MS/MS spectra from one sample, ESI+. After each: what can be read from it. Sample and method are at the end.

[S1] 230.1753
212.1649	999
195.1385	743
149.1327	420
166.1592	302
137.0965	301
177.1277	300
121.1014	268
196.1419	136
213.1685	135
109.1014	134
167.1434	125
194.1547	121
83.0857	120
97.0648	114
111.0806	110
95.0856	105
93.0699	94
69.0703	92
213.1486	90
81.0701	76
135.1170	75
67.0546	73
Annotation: Ion formula C12H24NO3+; adduct and structure open. Confidence 1.00. Retention time: 3.5 min.
Peaks:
- 67.0546 C5H7+ (loss of C7H17NO3)
- 69.0703 C5H9+ (loss of C7H15NO3)
- 81.0701 C6H9+ (loss of C6H15NO3)
- 83.0857 C6H11+ (loss of C6H13NO3)
- 93.0699 C7H9+ (loss of C5H15NO3)
- 95.0856 C7H11+ (loss of C5H13NO3)
- 97.0648 C6H9O+ (loss of C6H15NO2)
- 109.1014 C8H13+ (loss of C4H11NO3)
- 111.0806 C7H11O+ (loss of C5H13NO2)
- 121.1014 C9H13+ (loss of C3H11NO3)
- 135.1170 C10H15+ (loss of C2H9NO3)
- 137.0965 C9H13O+ (loss of C3H11NO2)
- 149.1327 C11H17+ (loss of CH7NO3)
- 166.1592 C11H20N+ (loss of CH2O2 + H2O)
- 167.1434 C11H19O+ (loss of CH5NO2)
- 177.1277 C12H17O+ (loss of 2 H2O + NH3)
- 194.1547 C12H20NO+ (loss of 2 H2O)
- 195.1385 C12H19O2+ (loss of H2O + NH3)
- 212.1649 C12H22NO2+ (loss of H2O)
- 213.1486 C12H21O3+ (loss of NH3)

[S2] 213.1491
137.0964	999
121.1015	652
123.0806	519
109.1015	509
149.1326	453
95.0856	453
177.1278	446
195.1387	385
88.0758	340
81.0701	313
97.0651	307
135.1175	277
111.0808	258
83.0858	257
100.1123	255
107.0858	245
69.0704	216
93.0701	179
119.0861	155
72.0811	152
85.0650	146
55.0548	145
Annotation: Likely formula C12H20O3 ([M+H]+, ion C12H21O3+). Confidence 0.95. Retention time: 3.6 min.
Peaks:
- 55.0548 C4H7+ (loss of C8H14O3)
- 69.0704 C5H9+ (loss of C7H12O3)
- 81.0701 C6H9+ (loss of C6H12O3)
- 83.0858 C6H11+ (loss of C6H10O3)
- 85.0650 C5H9O+ (loss of C7H12O2)
- 93.0701 C7H9+ (loss of C5H12O3)
- 95.0856 C7H11+ (loss of C5H10O3)
- 97.0651 C6H9O+ (loss of C6H12O2)
- 107.0858 C8H11+ (loss of C4H10O3)
- 109.1015 C8H13+ (loss of C4H8O3)
- 111.0808 C7H11O+ (loss of C5H10O2)
- 119.0861 C9H11+ (loss of C3H10O3)
- 121.1015 C9H13+ (loss of C3H8O3)
- 123.0806 C8H11O+ (loss of C4H10O2)
- 135.1175 C10H15+ (loss of C2H6O3)
- 137.0964 C9H13O+ (loss of C3H8O2)
- 149.1326 C11H17+ (loss of CH2O2 + H2O)
- 177.1278 C12H17O+ (loss of 2 H2O)
- 195.1387 C12H19O2+ (loss of H2O)

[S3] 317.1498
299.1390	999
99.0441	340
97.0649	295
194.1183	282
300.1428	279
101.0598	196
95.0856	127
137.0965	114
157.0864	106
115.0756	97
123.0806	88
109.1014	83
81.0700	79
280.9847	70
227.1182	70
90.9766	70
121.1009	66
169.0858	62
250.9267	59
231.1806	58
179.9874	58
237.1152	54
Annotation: Likely formula C17H20N2O4 ([M+H]+, ion C17H21N2O4+). Confidence 0.82. Retention time: 3.6 min.
Peaks:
- 81.0700 C6H9+
- 95.0856 C7H11+
- 97.0649 C6H9O+
- 99.0441 C5H7O2+
- 101.0598 C5H9O2+
- 109.1014 C8H13+
- 115.0756 C6H11O2+
- 121.1009 C9H13+ (loss of C8H8N2O4)
- 123.0806 C8H11O+ (loss of C9H10N2O3)
- 137.0965 C9H13O+ (loss of C8H8N2O3)
- 157.0864 C8H13O3+ (loss of C9H8N2O)
- 169.0858 C9H13O3+ (loss of C8H8N2O)
- 194.1183 C11H16NO2+ (loss of C6H5NO2)
- 227.1182 C14H15N2O+ (loss of C3H6O3)
- 299.1390 C17H19N2O3+ (loss of H2O)

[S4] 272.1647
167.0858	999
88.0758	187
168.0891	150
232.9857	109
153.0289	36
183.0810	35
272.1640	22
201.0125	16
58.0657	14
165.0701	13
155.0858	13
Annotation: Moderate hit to Diphenhydramine-N-oxide, C[N+](C)([O-])CCOC(c1ccccc1)c1ccccc1; C17H21NO2 as [M+H]+. The formula is firmer than the structure. Retention time: 3.6 min.
Peaks:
- 58.0657 C3H8N+
- 88.0758 C4H10NO+ (loss of C13H12O)
- 155.0858 C12H11+ (loss of C5H11NO2)
- 167.0858 C13H11+ (loss of C4H11NO2)
- 272.1640 C17H22NO2+ (precursor)

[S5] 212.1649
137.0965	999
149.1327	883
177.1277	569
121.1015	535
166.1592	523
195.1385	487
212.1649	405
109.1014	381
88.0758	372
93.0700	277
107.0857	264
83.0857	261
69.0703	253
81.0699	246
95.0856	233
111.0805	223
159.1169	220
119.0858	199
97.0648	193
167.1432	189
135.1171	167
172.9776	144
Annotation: Ion formula C12H22NO2+; adduct and structure open. Confidence 1.00. May be an in-source fragment of S1. Retention time: 3.5 min.
Peaks:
- 69.0703 C5H9+ (loss of C7H13NO2)
- 81.0699 C6H9+ (loss of C6H13NO2)
- 83.0857 C6H11+ (loss of C6H11NO2)
- 93.0700 C7H9+ (loss of C5H13NO2)
- 95.0856 C7H11+ (loss of C5H11NO2)
- 97.0648 C6H9O+ (loss of C6H13NO)
- 107.0857 C8H11+ (loss of C4H11NO2)
- 109.1014 C8H13+ (loss of C4H9NO2)
- 111.0805 C7H11O+ (loss of C5H11NO)
- 119.0858 C9H11+ (loss of C3H11NO2)
- 121.1015 C9H13+ (loss of C3H9NO2)
- 135.1171 C10H15+ (loss of C2H7NO2)
- 137.0965 C9H13O+ (loss of C3H9NO)
- 149.1327 C11H17+ (loss of CH5NO2)
- 159.1169 C12H15+ (loss of 2 H2O + NH3)
- 166.1592 C11H20N+ (loss of CH2O2)
- 167.1432 C11H19O+ (loss of CH3NO)
- 177.1277 C12H17O+ (loss of H2O + NH3)
- 195.1385 C12H19O2+ (loss of NH3)
- 212.1649 C12H22NO2+ (precursor)

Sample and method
Organism or sample type: Homo sapiens
Instrument: Q Exactive
Study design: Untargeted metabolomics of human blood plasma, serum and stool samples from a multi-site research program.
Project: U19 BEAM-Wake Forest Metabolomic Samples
